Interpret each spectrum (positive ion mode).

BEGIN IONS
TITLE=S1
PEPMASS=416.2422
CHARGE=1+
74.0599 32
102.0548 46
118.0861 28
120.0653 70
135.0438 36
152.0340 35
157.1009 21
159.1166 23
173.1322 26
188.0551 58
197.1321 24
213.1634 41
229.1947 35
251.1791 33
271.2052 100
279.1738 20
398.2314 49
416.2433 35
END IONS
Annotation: Ion formula C24H34NO5+; adduct and structure open. Eluted at 322 s.
Fragment ions: 74.0599: C3H8NO+ | 102.0548: C4H8NO2+ | 118.0861: C5H12NO2+ | 120.0653: C4H10NO3+ | 135.0438: C8H7O2+ | 152.0340: C7H6NO3+ | 157.1009: C12H13+ | 159.1166: C12H15+ | 173.1322: C13H17+ | 188.0551: C7H10NO5+ | 197.1321: C15H17+ | 213.1634: C16H21+ | 229.1947: C17H25+ loss of C7H9NO5 | 251.1791: C19H23+ loss of C5H11NO5 | 271.2052: C19H27O+ loss of C5H7NO4 | 279.1738: C20H23O+ loss of C4H11NO4 | 398.2314: C24H32NO4+ loss of H2O | 416.2433: C24H34NO5+ precursor

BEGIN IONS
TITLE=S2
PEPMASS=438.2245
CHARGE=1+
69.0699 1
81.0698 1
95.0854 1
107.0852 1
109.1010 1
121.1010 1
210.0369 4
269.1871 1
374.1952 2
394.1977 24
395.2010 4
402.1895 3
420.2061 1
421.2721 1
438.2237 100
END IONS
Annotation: Ion C24H33NNaO5+, likely [M+Na]+ of C24H33NO5; structure open. Eluted at 305 s.
Fragment ions: 210.0369: C7H9NNaO5+ | 374.1952: C21H28NO5+ loss of C3H5Na | 394.1977: C22H29NNaO4+ loss of C2H4O | 438.2237: C24H33NNaO5+ precursor

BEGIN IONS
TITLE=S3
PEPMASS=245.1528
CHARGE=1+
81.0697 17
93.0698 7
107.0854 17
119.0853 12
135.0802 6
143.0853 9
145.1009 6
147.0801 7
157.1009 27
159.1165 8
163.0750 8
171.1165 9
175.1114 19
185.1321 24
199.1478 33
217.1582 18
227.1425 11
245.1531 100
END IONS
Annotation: Ion formula C16H21O2+; adduct and structure open. Eluted at 308 s.
Fragment ions: 81.0697: C6H9+ loss of C10H12O2 | 93.0698: C7H9+ loss of C9H12O2 | 107.0854: C8H11+ loss of C8H10O2 | 119.0853: C9H11+ loss of C7H10O2 | 135.0802: C9H11O+ loss of C7H10O | 143.0853: C11H11+ loss of C5H10O2 | 145.1009: C11H13+ loss of C5H8O2 | 147.0801: C10H11O+ loss of C6H10O | 157.1009: C12H13+ loss of C4H8O2 | 159.1165: C12H15+ loss of C4H6O2 | 163.0750: C10H11O2+ loss of C6H10 | 171.1165: C13H15+ loss of C3H6O2 | 175.1114: C12H15O+ loss of C4H6O | 185.1321: C14H17+ loss of C2H4O2 | 199.1478: C15H19+ loss of CH2O2 | 217.1582: C15H21O+ loss of CO | 227.1425: C16H19O+ loss of H2O | 245.1531: C16H21O2+ precursor

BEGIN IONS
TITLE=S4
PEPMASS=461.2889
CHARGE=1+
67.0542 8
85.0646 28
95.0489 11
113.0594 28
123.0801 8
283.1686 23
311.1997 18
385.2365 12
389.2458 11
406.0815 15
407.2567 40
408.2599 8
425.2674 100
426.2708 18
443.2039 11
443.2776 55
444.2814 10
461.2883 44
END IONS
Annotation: Ion formula C27H41O6+; adduct and structure open. Eluted at 311 s.
Fragment ions: 67.0542: C5H7+ | 85.0646: C5H9O+ | 95.0489: C6H7O+ | 113.0594: C6H9O2+ | 123.0801: C8H11O+ | 283.1686: C19H23O2+ loss of C8H18O4 | 311.1997: C21H27O2+ loss of C6H14O4 | 385.2365: C24H33O4+ loss of C3H8O2 | 389.2458: C27H33O2+ loss of H8O4 | 407.2567: C27H35O3+ loss of 3 H2O | 425.2674: C27H37O4+ loss of 2 H2O | 443.2776: C27H39O5+ loss of H2O | 461.2883: C27H41O6+ precursor

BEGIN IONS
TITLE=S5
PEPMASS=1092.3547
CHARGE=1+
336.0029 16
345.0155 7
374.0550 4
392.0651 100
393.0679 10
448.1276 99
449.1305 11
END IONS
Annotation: Not annotated. Eluted at 316 s.

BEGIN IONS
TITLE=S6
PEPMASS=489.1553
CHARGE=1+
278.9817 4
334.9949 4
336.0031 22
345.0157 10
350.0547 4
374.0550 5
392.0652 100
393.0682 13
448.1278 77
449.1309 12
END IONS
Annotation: Unknown. Eluted at 325 s.

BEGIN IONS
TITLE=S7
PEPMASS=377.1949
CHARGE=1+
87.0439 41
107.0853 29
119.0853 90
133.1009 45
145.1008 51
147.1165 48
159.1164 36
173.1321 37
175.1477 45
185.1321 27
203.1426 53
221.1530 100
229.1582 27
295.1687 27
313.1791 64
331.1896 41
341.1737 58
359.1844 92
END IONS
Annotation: Ion formula C21H29O6+; adduct and structure open. Eluted at 317 s.
Fragment ions: 87.0439: C4H7O2+ | 107.0853: C8H11+ | 119.0853: C9H11+ | 133.1009: C10H13+ | 145.1008: C11H13+ | 147.1165: C11H15+ | 159.1164: C12H15+ | 173.1321: C13H17+ | 175.1477: C13H19+ | 185.1321: C14H17+ loss of C7H12O6 | 203.1426: C14H19O+ loss of C7H10O5 | 221.1530: C14H21O2+ loss of C7H8O4 | 229.1582: C16H21O+ loss of C5H8O5 | 295.1687: C20H23O2+ loss of CH6O4 | 313.1791: C20H25O3+ loss of CH2O2 + H2O | 331.1896: C20H27O4+ loss of CH2O2 | 341.1737: C21H25O4+ loss of 2 H2O | 359.1844: C21H27O5+ loss of H2O

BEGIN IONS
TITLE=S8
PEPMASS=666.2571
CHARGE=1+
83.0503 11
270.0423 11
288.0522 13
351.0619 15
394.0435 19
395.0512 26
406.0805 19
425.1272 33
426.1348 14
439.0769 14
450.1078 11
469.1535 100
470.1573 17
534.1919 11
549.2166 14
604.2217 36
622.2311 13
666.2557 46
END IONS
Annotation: Unassigned. Eluted at 298 s.

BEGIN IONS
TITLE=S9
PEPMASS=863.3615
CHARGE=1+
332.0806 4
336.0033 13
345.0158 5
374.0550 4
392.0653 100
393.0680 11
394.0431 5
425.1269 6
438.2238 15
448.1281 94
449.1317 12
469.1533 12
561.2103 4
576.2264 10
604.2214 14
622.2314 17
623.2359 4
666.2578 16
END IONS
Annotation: No confident match or formula. Eluted at 304 s.

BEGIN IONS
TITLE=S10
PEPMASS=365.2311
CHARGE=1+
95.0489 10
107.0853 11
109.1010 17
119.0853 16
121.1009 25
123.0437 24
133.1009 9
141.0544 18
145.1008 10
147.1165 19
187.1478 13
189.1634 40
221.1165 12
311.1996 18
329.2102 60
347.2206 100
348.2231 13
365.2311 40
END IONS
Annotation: Ion formula C21H33O5+; adduct and structure open. Eluted at 321 s.
Fragment ions: 95.0489: C6H7O+ | 107.0853: C8H11+ | 109.1010: C8H13+ | 119.0853: C9H11+ | 123.0437: C7H7O2+ | 133.1009: C10H13+ | 141.0544: C7H9O3+ | 145.1008: C11H13+ | 147.1165: C11H15+ | 187.1478: C14H19+ loss of C7H14O5 | 189.1634: C14H21+ loss of C7H12O5 | 221.1165: C13H17O3+ loss of C8H16O2 | 311.1996: C21H27O2+ loss of 3 H2O | 329.2102: C21H29O3+ loss of 2 H2O | 347.2206: C21H31O4+ loss of H2O | 365.2311: C21H33O5+ precursor

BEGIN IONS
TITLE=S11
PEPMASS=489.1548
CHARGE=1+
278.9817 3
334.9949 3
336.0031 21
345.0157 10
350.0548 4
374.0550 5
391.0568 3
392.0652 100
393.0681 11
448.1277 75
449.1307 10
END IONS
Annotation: No annotation. Eluted at 301 s.

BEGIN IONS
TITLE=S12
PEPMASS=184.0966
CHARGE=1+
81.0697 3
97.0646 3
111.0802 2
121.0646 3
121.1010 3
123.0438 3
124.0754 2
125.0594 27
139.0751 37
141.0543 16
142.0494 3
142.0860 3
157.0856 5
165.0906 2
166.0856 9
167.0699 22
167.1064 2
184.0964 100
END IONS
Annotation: Ion C9H14NO3+, likely [M+H]+ of C9H13NO3; structure open. Eluted at 317 s.
Fragment ions: 81.0697: C6H9+ loss of C3H5NO3 | 97.0646: C6H9O+ loss of C3H5NO2 | 111.0802: C7H11O+ loss of C2H3NO2 | 121.0646: C8H9O+ loss of CH5NO2 | 123.0438: C7H7O2+ loss of C2H7NO | 124.0754: C7H10NO+ loss of C2H4O2 | 125.0594: C7H9O2+ loss of C2H5NO | 139.0751: C8H11O2+ loss of CH3NO | 141.0543: C7H9O3+ loss of C2H5N | 142.0494: C6H8NO3+ loss of C3H6 | 142.0860: C7H12NO2+ loss of C2H2O | 157.0856: C8H13O3+ loss of HCN | 166.0856: C9H12NO2+ loss of H2O | 167.0699: C9H11O3+ loss of NH3 | 184.0964: C9H14NO3+ precursor
Ranked candidates for C9H13NO3 [M+H]+: 3-Aipta, CC(=O)C1=C(O)C(C(C)C)NC1=O (15%) | none of these (85%)

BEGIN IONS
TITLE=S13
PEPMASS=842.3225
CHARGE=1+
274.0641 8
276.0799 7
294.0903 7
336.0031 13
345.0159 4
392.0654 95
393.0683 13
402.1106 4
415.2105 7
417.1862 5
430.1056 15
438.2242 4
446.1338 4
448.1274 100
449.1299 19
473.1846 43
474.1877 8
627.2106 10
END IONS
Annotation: No confident match or formula. Eluted at 304 s.

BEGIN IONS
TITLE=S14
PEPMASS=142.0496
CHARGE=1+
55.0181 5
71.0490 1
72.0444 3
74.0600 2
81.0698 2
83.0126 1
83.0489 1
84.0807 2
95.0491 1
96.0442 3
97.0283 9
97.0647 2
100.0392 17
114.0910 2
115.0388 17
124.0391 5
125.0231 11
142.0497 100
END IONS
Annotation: Ion formula C6H8NO3+; adduct and structure open. Eluted at 318 s.
Fragment ions: 55.0181: C3H3O+ loss of C3H5NO2 | 71.0490: C4H7O+ loss of C2HNO2 | 72.0444: C3H6NO+ loss of C3H2O2 | 83.0126: C4H3O2+ loss of C2H5NO | 83.0489: C5H7O+ loss of CHNO2 | 96.0442: C5H6NO+ loss of CH2O2 | 97.0283: C5H5O2+ loss of CH3NO | 100.0392: C4H6NO2+ loss of C2H2O | 115.0388: C5H7O3+ loss of HCN | 124.0391: C6H6NO2+ loss of H2O | 125.0231: C6H5O3+ loss of NH3 | 142.0497: C6H8NO3+ precursor

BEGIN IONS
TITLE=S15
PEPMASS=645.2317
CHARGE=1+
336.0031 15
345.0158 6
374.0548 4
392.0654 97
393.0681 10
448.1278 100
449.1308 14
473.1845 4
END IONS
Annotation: No annotation. Eluted at 310 s.

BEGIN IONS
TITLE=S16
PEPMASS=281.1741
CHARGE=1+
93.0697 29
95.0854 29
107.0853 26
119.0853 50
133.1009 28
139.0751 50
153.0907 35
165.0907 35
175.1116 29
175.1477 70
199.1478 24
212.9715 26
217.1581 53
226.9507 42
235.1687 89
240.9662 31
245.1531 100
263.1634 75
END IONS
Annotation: Ion C16H25O4+, likely [M+H]+ of C16H24O4; structure open. Eluted at 313 s.
Fragment ions: 93.0697: C7H9+ loss of C9H16O4 | 95.0854: C7H11+ loss of C9H14O4 | 107.0853: C8H11+ loss of C8H14O4 | 119.0853: C9H11+ loss of C7H14O4 | 133.1009: C10H13+ loss of C6H12O4 | 139.0751: C8H11O2+ loss of C8H14O2 | 153.0907: C9H13O2+ loss of C7H12O2 | 165.0907: C10H13O2+ loss of C6H12O2 | 175.1116: C12H15O+ loss of C4H10O3 | 175.1477: C13H19+ loss of C3H6O4 | 199.1478: C15H19+ loss of CH6O4 | 217.1581: C15H21O+ loss of CH2O2 + H2O | 235.1687: C15H23O2+ loss of CH2O2 | 245.1531: C16H21O2+ loss of 2 H2O | 263.1634: C16H23O3+ loss of H2O
Ranked candidates for C16H24O4 [M+H]+: CC1CCCC=CC2CC(O)CC2C(O)C=CC(=O)O1 (24%) | CC12CCC3C(C)(C(=O)O)CCCC3(C)C1CC(=O)O2 (3%) | none of these (73%)

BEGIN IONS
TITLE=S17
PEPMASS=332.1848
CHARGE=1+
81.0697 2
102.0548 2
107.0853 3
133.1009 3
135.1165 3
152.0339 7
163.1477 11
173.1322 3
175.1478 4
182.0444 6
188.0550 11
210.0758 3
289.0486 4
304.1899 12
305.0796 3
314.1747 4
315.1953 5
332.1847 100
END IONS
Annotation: Ion formula C19H26NO4+; adduct and structure open. Eluted at 325 s.
Fragment ions: 81.0697: C6H9+ | 102.0548: C4H8NO2+ | 107.0853: C8H11+ | 133.1009: C10H13+ loss of C9H13NO4 | 135.1165: C10H15+ loss of C9H11NO4 | 152.0339: C7H6NO3+ loss of C12H20O | 163.1477: C12H19+ loss of C7H7NO4 | 173.1322: C13H17+ loss of C6H9NO4 | 175.1478: C13H19+ loss of C6H7NO4 | 182.0444: C8H8NO4+ loss of C11H18 | 210.0758: C10H12NO4+ loss of C9H14 | 304.1899: C18H26NO3+ loss of CO | 314.1747: C19H24NO3+ loss of H2O | 332.1847: C19H26NO4+ precursor

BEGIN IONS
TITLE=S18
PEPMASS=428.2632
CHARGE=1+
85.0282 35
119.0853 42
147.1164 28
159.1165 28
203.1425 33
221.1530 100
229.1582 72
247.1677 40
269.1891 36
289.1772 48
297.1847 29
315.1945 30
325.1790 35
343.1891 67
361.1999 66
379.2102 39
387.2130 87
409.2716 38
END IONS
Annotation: Ion C22H38NO7+, likely [M+NH4]+ of C22H34O7; structure open. Eluted at 320 s.
Fragment ions: 85.0282: C4H5O2+ | 119.0853: C9H11+ | 147.1164: C11H15+ | 159.1165: C12H15+ | 203.1425: C14H19O+ | 221.1530: C14H21O2+ | 229.1582: C16H21O+ loss of C6H17NO6 | 269.1891: C19H25O+ loss of C3H13NO6 | 297.1847: C20H25O2+ loss of C2H13NO5 | 315.1945: C20H27O3+ loss of C2H11NO4 | 325.1790: C21H25O3+ loss of CH13NO4 | 343.1891: C21H27O4+ loss of CH11NO3 | 361.1999: C21H29O5+ loss of CH9NO2 | 379.2102: C21H31O6+ loss of CH7NO

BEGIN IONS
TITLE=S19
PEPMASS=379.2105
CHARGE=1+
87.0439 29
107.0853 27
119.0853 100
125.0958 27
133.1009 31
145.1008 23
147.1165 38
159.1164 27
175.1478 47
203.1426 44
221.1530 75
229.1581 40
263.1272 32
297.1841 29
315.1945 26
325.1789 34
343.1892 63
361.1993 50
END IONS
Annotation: Ion formula C21H31O6+; adduct and structure open. Eluted at 316 s.
Fragment ions: 87.0439: C4H7O2+ | 107.0853: C8H11+ | 119.0853: C9H11+ | 125.0958: C8H13O+ | 133.1009: C10H13+ | 145.1008: C11H13+ | 147.1165: C11H15+ | 159.1164: C12H15+ | 175.1478: C13H19+ | 203.1426: C14H19O+ loss of C7H12O5 | 221.1530: C14H21O2+ loss of C7H10O4 | 229.1581: C16H21O+ loss of C5H10O5 | 263.1272: C15H19O4+ loss of C6H12O2 | 297.1841: C20H25O2+ loss of CH6O4 | 315.1945: C20H27O3+ loss of CH2O2 + H2O | 325.1789: C21H25O3+ loss of 3 H2O | 343.1892: C21H27O4+ loss of 2 H2O | 361.1993: C21H29O5+ loss of H2O

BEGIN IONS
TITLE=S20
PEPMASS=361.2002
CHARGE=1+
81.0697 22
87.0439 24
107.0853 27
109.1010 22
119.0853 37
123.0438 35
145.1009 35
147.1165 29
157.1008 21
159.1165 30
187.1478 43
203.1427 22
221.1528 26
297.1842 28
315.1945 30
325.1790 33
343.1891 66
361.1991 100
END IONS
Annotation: Ion formula C21H29O5+; adduct and structure open. Eluted at 309 s.
Fragment ions: 81.0697: C6H9+ | 87.0439: C4H7O2+ | 107.0853: C8H11+ | 109.1010: C8H13+ | 119.0853: C9H11+ | 123.0438: C7H7O2+ | 145.1009: C11H13+ | 147.1165: C11H15+ | 157.1008: C12H13+ | 159.1165: C12H15+ | 187.1478: C14H19+ loss of C7H10O5 | 203.1427: C14H19O+ loss of C7H10O4 | 221.1528: C14H21O2+ loss of C7H8O3 | 297.1842: C20H25O2+ loss of CH2O2 + H2O | 315.1945: C20H27O3+ loss of CH2O2 | 325.1790: C21H25O3+ loss of 2 H2O | 343.1891: C21H27O4+ loss of H2O | 361.1991: C21H29O5+ precursor

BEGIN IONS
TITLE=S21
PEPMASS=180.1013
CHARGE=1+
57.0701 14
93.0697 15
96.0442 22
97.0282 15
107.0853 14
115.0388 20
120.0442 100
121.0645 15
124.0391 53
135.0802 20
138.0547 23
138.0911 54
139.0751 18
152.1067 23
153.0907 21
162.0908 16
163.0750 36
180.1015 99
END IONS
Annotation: Ion formula probably C10H14NO2+. Eluted at 300 s.
Fragment ions: 57.0701: C4H9+ loss of C6H5NO2 | 93.0697: C7H9+ loss of C3H5NO2 | 96.0442: C5H6NO+ loss of C5H8O | 97.0282: C5H5O2+ loss of C5H9N | 107.0853: C8H11+ loss of C2H3NO2 | 120.0442: C7H6NO+ loss of C3H8O | 121.0645: C8H9O+ loss of C2H5NO | 124.0391: C6H6NO2+ loss of C4H8 | 135.0802: C9H11O+ loss of CH3NO | 138.0547: C7H8NO2+ loss of C3H6 | 138.0911: C8H12NO+ loss of C2H2O | 139.0751: C8H11O2+ loss of C2H3N | 152.1067: C9H14NO+ loss of CO | 153.0907: C9H13O2+ loss of HCN | 162.0908: C10H12NO+ loss of H2O | 163.0750: C10H11O2+ loss of NH3 | 180.1015: C10H14NO2+ precursor

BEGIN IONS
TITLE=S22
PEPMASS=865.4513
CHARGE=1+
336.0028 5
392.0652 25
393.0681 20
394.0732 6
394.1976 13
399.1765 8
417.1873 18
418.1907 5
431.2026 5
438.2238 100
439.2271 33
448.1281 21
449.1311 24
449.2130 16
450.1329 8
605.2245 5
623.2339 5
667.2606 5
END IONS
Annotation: Not annotated. Eluted at 302 s.

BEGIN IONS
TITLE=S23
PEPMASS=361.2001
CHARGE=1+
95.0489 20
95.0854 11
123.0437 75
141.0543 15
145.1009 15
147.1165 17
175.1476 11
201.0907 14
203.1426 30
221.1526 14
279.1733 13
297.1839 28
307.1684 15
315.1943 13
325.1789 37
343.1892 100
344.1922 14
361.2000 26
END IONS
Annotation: Ion formula C21H29O5+; adduct and structure open. Class: Prenol lipids. Eluted at 320 s.
Fragment ions: 95.0489: C6H7O+ | 95.0854: C7H11+ | 123.0437: C7H7O2+ | 141.0543: C7H9O3+ | 145.1009: C11H13+ | 147.1165: C11H15+ | 175.1476: C13H19+ loss of C8H10O5 | 201.0907: C13H13O2+ loss of C8H16O3 | 203.1426: C14H19O+ loss of C7H10O4 | 221.1526: C14H21O2+ loss of C7H8O3 | 279.1733: C20H23O+ loss of CH6O4 | 297.1839: C20H25O2+ loss of CH2O2 + H2O | 307.1684: C21H23O2+ loss of 3 H2O | 315.1943: C20H27O3+ loss of CH2O2 | 325.1789: C21H25O3+ loss of 2 H2O | 343.1892: C21H27O4+ loss of H2O | 361.2000: C21H29O5+ precursor

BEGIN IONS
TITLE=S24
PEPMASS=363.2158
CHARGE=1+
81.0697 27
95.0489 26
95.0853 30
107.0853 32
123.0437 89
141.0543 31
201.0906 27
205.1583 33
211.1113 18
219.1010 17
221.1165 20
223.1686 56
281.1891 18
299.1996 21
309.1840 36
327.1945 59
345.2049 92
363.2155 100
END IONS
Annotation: Ion formula C21H31O5+; adduct and structure open. Class: Prenol lipids. Eluted at 321 s.
Fragment ions: 81.0697: C6H9+ | 95.0489: C6H7O+ | 95.0853: C7H11+ | 107.0853: C8H11+ | 123.0437: C7H7O2+ | 141.0543: C7H9O3+ | 201.0906: C13H13O2+ loss of C8H18O3 | 205.1583: C14H21O+ loss of C7H10O4 | 219.1010: C13H15O3+ loss of C8H16O2 | 221.1165: C13H17O3+ loss of C8H14O2 | 223.1686: C14H23O2+ loss of C7H8O3 | 281.1891: C20H25O+ loss of CH6O4 | 299.1996: C20H27O2+ loss of CH2O2 + H2O | 309.1840: C21H25O2+ loss of 3 H2O | 327.1945: C21H27O3+ loss of 2 H2O | 345.2049: C21H29O4+ loss of H2O | 363.2155: C21H31O5+ precursor

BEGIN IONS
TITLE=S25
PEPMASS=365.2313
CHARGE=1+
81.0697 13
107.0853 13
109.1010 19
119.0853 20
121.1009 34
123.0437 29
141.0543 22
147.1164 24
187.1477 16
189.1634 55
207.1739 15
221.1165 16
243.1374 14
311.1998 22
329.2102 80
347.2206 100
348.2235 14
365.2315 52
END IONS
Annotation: Ion formula C21H33O5+; adduct and structure open. Eluted at 310 s.
Fragment ions: 81.0697: C6H9+ | 107.0853: C8H11+ | 109.1010: C8H13+ | 119.0853: C9H11+ | 123.0437: C7H7O2+ | 141.0543: C7H9O3+ | 147.1164: C11H15+ | 187.1477: C14H19+ loss of C7H14O5 | 189.1634: C14H21+ loss of C7H12O5 | 207.1739: C14H23O+ loss of C7H10O4 | 221.1165: C13H17O3+ loss of C8H16O2 | 311.1998: C21H27O2+ loss of 3 H2O | 329.2102: C21H29O3+ loss of 2 H2O | 347.2206: C21H31O4+ loss of H2O | 365.2315: C21H33O5+ precursor

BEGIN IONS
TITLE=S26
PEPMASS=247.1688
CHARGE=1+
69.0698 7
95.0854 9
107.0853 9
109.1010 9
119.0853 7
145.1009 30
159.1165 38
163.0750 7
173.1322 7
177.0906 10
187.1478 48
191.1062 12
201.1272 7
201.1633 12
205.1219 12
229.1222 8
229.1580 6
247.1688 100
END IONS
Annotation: Ion formula C16H23O2+; adduct and structure open. Eluted at 320 s.
Fragment ions: 69.0698: C5H9+ loss of C11H14O2 | 95.0854: C7H11+ loss of C9H12O2 | 107.0853: C8H11+ loss of C8H12O2 | 109.1010: C8H13+ loss of C8H10O2 | 119.0853: C9H11+ loss of C7H12O2 | 145.1009: C11H13+ loss of C5H10O2 | 159.1165: C12H15+ loss of C4H8O2 | 163.0750: C10H11O2+ loss of C6H12 | 173.1322: C13H17+ loss of C3H6O2 | 177.0906: C11H13O2+ loss of C5H10 | 187.1478: C14H19+ loss of C2H4O2 | 191.1062: C12H15O2+ loss of C4H8 | 201.1272: C14H17O+ loss of C2H6O | 201.1633: C15H21+ loss of CH2O2 | 205.1219: C13H17O2+ loss of C3H6 | 229.1580: C16H21O+ loss of H2O | 247.1688: C16H23O2+ precursor

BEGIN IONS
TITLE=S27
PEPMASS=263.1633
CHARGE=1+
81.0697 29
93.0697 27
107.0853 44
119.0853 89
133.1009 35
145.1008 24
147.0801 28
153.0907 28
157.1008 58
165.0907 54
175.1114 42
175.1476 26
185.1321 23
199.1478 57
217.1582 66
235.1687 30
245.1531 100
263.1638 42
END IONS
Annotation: Ion formula C16H23O3+; adduct and structure open. Eluted at 307 s.
Fragment ions: 81.0697: C6H9+ loss of C10H14O3 | 93.0697: C7H9+ loss of C9H14O3 | 107.0853: C8H11+ loss of C8H12O3 | 119.0853: C9H11+ loss of C7H12O3 | 133.1009: C10H13+ loss of C6H10O3 | 145.1008: C11H13+ loss of C5H10O3 | 147.0801: C10H11O+ loss of C6H12O2 | 153.0907: C9H13O2+ loss of C7H10O | 157.1008: C12H13+ loss of C4H10O3 | 165.0907: C10H13O2+ loss of C6H10O | 175.1114: C12H15O+ loss of C4H8O2 | 175.1476: C13H19+ loss of C3H4O3 | 185.1321: C14H17+ loss of C2H6O3 | 199.1478: C15H19+ loss of CH2O2 + H2O | 217.1582: C15H21O+ loss of CH2O2 | 235.1687: C15H23O2+ loss of CO | 245.1531: C16H21O2+ loss of H2O | 263.1638: C16H23O3+ precursor

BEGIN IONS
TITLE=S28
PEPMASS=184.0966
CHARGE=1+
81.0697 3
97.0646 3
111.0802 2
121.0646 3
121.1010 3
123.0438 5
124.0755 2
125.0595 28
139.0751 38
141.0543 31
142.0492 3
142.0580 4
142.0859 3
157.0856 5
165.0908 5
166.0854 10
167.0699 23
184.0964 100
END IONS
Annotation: Ion C9H14NO3+, likely [M+H]+ of C9H13NO3; structure open. Eluted at 306 s.
Fragment ions: 81.0697: C6H9+ loss of C3H5NO3 | 97.0646: C6H9O+ loss of C3H5NO2 | 111.0802: C7H11O+ loss of C2H3NO2 | 121.0646: C8H9O+ loss of CH5NO2 | 123.0438: C7H7O2+ loss of C2H7NO | 124.0755: C7H10NO+ loss of C2H4O2 | 125.0595: C7H9O2+ loss of C2H5NO | 139.0751: C8H11O2+ loss of CH3NO | 141.0543: C7H9O3+ loss of C2H5N | 142.0492: C6H8NO3+ loss of C3H6 | 142.0859: C7H12NO2+ loss of C2H2O | 157.0856: C8H13O3+ loss of HCN | 166.0854: C9H12NO2+ loss of H2O | 167.0699: C9H11O3+ loss of NH3 | 184.0964: C9H14NO3+ precursor
Ranked candidates for C9H13NO3 [M+H]+: 3-Aipta, CC(=O)C1=C(O)C(C(C)C)NC1=O (19%) | none of these (81%)

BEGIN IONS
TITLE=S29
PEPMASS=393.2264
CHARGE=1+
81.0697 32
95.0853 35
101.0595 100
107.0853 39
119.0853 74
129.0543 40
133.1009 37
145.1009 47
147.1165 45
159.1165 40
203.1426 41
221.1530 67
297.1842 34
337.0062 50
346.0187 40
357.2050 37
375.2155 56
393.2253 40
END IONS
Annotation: Ion formula C22H33O6+; adduct and structure open. Eluted at 315 s.
Fragment ions: 81.0697: C6H9+ | 95.0853: C7H11+ | 101.0595: C5H9O2+ | 107.0853: C8H11+ | 119.0853: C9H11+ | 129.0543: C6H9O3+ | 133.1009: C10H13+ | 145.1009: C11H13+ | 147.1165: C11H15+ | 159.1165: C12H15+ | 203.1426: C14H19O+ loss of C8H14O5 | 221.1530: C14H21O2+ loss of C8H12O4 | 297.1842: C20H25O2+ loss of C2H8O4 | 357.2050: C22H29O4+ loss of 2 H2O | 375.2155: C22H31O5+ loss of H2O | 393.2253: C22H33O6+ precursor

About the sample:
Organism: Alternaria
Mass spectrometer: Q Exactive
Study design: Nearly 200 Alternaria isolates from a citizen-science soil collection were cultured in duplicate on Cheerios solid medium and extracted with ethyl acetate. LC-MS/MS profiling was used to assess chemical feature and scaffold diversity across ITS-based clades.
Time: 3 weeks
Extract: ethyl acetate
Method: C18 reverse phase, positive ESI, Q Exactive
Material: fungal culture extract
Project: Chemical and Genetic Fungal Diversity
Keywords: LCMS, ALTERNARIA
